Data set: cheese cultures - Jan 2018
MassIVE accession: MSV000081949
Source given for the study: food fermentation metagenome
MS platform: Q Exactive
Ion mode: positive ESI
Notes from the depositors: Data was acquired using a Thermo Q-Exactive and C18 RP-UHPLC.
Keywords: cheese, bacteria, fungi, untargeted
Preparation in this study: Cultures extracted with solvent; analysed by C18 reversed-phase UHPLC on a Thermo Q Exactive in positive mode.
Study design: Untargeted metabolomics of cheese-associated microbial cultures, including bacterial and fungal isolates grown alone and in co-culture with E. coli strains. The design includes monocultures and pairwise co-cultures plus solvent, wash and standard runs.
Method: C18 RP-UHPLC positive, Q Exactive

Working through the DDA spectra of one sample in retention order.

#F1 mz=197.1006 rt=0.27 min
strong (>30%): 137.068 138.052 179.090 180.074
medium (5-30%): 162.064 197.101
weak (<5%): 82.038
Level 2: Arginine | C6H14N4O2 | [M+Na]+ | N=C(N)NCCCC(N)C(=O)O.
Annotated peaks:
  197.101 = precursor
  180.074 = C6H11N3NaO2+ (NH3 lost)
  179.090 = C6H12N4NaO+ (H2O lost)
  138.052 = C5H9NNaO2+ (CH5N3 lost)
  137.068 = C5H10N2NaO+ (CH4N2O lost)

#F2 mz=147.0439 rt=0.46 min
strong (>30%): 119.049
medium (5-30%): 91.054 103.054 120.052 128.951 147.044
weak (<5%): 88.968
Composition C9H7O2+; not identified further. Confidence 1.00.
Annotated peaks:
  147.044 = precursor
  119.049 = C8H7O+ (CO lost)
  103.054 = C8H7+ (CO2 lost)
  91.054 = C7H7+ (C2O2 lost)

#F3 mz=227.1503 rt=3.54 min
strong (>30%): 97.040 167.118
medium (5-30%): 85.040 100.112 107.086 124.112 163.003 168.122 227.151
C10H19N4O2+; most likely C10H18N4O2 as [M+H]+. No structure assigned. Confidence 0.96.
Annotated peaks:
  227.151 = precursor
  167.118 = C9H15N2O+ (CH4N2O lost)
  124.112 = C8H14N+
  107.086 = C8H11+
  100.112 = C6H14N+
  97.040 = C4H5N2O+
  85.040 = C3H5N2O+
Possible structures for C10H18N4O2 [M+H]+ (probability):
  CCCCCC1NC(=O)NC2NC(=O)NC12 (in silico): 16%
  CCCCCC12NC(=O)NC1(C)NC(=O)N2: 5%
  something else: 79%

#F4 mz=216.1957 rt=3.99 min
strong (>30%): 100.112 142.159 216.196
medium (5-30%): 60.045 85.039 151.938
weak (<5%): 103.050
C12H26NO2+; most likely C12H25NO2 as [M+H]+. No structure assigned. Confidence 0.95.
Annotated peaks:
  216.196 = precursor
  142.159 = C9H20N+ (C3H6O2 lost)
  100.112 = C6H14N+
  60.045 = C2H6NO+
Possible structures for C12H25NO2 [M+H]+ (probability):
  3-(dibutylamino)-2-methylpropanoic acid, CCCCN(CCCC)CC(C)C(=O)O: 10%
  something else: 90%

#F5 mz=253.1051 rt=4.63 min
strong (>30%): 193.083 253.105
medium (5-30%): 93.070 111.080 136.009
Composition C11H18NaO5+; not identified further. Confidence 0.91.
Annotated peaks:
  253.105 = precursor
  193.083 = C9H14NaO3+ (C2H4O2 lost)
  111.080 = C7H11O+
  93.070 = C7H9+
Possible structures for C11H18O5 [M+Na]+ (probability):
  COC(=O)C1CC(O)C(C)C(OC(C)=O)C1: 9%
  4-Methoxycepharosporolide C, COC1CC(=O)CCC(C)OC(=O)CC1O: 6%
  (2-acetyl-6-hydroxy-3,5-dimethyloxan-4-yl) acetate, CC(=O)OC1C(C)C(O)OC(C(C)=O)C1C: 5%
  something else: 80%

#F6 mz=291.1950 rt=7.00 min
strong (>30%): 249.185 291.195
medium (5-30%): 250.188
Composition C18H27O3+; not identified further. Confidence 0.98.
Annotated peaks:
  291.195 = precursor
  249.185 = C16H25O2+ (C2H2O lost)

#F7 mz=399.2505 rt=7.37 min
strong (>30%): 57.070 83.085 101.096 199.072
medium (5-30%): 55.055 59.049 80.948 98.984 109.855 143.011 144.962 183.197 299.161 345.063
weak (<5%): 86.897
Composition C18H40O7P+; not identified further. Confidence 1.00.
Annotated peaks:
  299.161 = C12H28O6P+
  199.072 = C6H16O5P+
  143.011 = C2H8O5P+
  101.096 = C6H13O+
  98.984 = H4O4P+
  83.085 = C6H11+
  59.049 = C3H7O+
  57.070 = C4H9+
  55.055 = C4H7+

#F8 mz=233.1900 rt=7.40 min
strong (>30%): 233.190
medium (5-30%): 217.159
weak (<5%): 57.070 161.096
C16H25O+; most likely C16H24O as [M+H]+. No structure assigned. Confidence 0.92.
Annotated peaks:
  233.190 = precursor
  217.159 = C15H21O+ (CH4 lost)
  161.096 = C11H13O+ (C5H12 lost)
  57.070 = C4H9+
Possible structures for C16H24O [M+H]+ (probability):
  1-(3,5-ditert-butylphenyl)ethanone, CC(=O)c1cc(C(C)(C)C)cc(C(C)(C)C)c1: 17%
  2,6-ditert-butyl-4-ethenylphenol, C=Cc1cc(C(C)(C)C)c(O)c(C(C)(C)C)c1: 12%
  something else: 71%
